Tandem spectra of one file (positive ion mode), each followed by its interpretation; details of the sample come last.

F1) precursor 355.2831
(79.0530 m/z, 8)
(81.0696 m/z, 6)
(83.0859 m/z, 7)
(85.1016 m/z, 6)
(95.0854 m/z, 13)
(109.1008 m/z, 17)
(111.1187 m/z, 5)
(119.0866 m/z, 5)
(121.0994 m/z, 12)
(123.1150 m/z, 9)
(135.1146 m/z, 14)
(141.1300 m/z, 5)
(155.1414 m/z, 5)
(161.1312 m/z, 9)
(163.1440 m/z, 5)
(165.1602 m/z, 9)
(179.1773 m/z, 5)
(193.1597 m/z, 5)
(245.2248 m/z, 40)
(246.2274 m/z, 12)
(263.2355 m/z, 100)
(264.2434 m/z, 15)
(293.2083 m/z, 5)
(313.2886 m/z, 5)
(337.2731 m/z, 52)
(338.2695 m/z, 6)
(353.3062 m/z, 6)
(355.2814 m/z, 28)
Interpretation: C21H38O4, [M+H]+: MG 18:2 or an isomer (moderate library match). Double-bond position and branching are not determined. Eluted at 519 s.
Assigned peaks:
- 79.0530 = C6H7+
- 81.0696 = C6H9+
- 83.0859 = C6H11+
- 85.1016 = C6H13+
- 95.0854 = C7H11+
- 109.1008 = C8H13+
- 155.1414 = C10H19O+
- 161.1312 = C12H17+
- 245.2248 = C18H29+
- 263.2355 = C18H31O+ (loss of C3H8O3)
- 337.2731 = C21H37O3+ (loss of H2O)
- 355.2814 = C21H39O4+ (precursor)

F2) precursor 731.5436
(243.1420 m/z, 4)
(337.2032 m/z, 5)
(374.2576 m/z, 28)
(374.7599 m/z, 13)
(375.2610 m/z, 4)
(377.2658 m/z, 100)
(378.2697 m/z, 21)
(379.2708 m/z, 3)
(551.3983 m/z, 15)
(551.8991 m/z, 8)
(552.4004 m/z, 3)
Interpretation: Ion formula C42H76NaO8+; adduct and structure open. (p = 0.99). Eluted at 524 s.

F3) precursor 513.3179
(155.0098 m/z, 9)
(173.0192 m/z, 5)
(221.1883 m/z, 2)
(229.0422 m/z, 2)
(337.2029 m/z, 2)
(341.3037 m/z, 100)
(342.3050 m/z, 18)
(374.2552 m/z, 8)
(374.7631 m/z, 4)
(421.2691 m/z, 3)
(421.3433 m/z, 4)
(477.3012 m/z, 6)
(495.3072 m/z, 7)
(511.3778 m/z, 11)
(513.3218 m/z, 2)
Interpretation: Lipid LPG 18:0 (C24H49O9P, [M+H]+); chains and positions are not fixed. (p = 0.94). Eluted at 527 s.
Assigned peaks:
- 155.0098 = C3H8O5P+
- 173.0192 = C3H10O6P+
- 341.3037 = C21H41O3+
- 495.3072 = C24H48O8P+ (loss of H2O)
- 513.3218 = C24H50O9P+ (precursor)

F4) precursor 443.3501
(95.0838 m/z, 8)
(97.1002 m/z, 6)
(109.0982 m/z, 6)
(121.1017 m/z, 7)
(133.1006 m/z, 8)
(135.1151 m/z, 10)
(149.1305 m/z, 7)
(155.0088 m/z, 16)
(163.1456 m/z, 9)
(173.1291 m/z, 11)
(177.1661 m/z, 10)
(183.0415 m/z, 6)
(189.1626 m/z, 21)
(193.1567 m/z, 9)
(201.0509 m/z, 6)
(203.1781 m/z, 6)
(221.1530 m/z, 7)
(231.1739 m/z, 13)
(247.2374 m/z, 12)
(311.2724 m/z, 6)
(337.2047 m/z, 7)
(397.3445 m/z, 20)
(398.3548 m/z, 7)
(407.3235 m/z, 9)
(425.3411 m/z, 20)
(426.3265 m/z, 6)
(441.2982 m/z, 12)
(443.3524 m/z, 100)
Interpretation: Ion formula C29H47O3+; adduct and structure open. (p = 0.99). Eluted at 533 s.
Assigned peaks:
- 97.1002 = C7H13+
- 121.1017 = C9H13+
- 133.1006 = C10H13+
- 135.1151 = C10H15+
- 189.1626 = C14H21+
- 193.1567 = C13H21O+
- 203.1781 = C15H23+
- 221.1530 = C14H21O2+
- 231.1739 = C16H23O+
- 311.2724 = C23H35+
- 397.3445 = C28H45O+ (loss of CH2O2)
- 398.3548 = C28H46O+•
- 425.3411 = C29H45O2+ (loss of H2O)
- 443.3524 = C29H47O3+ (precursor)

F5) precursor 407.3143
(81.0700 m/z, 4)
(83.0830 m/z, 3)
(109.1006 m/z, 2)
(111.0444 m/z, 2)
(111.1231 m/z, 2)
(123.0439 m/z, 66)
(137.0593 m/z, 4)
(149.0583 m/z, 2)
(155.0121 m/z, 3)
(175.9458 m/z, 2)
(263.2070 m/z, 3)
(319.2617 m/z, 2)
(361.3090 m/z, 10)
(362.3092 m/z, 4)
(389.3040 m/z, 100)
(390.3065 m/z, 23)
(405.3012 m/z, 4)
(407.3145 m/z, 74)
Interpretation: Likely formula C25H42O4 ([M+H]+, ion C25H43O4+). (p = 0.96). Eluted at 536 s.
Structure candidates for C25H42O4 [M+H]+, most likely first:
- O=C(O)CCCCCCCCCCCCCCCCCCc1cc(O)cc(O)c1 (in silico) 0.10
- not listed 0.90
Assigned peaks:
- 123.0439 = C7H7O2+
- 137.0593 = C8H9O2+
- 361.3090 = C24H41O2+ (loss of CH2O2)
- 389.3040 = C25H41O3+ (loss of H2O)
- 407.3145 = C25H43O4+ (precursor)

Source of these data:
Sample origin: Mus musculus
Mass spectrometer: Bruker impact HD (Q-TOF)
Preparation in this study: Tissue and biofluid extracts analysed by LC-MS/MS on a Bruker impact HD Q-TOF.
Time: embryonic day 17.5
Material: feces
Treatment: saline (vehicle control)
Project: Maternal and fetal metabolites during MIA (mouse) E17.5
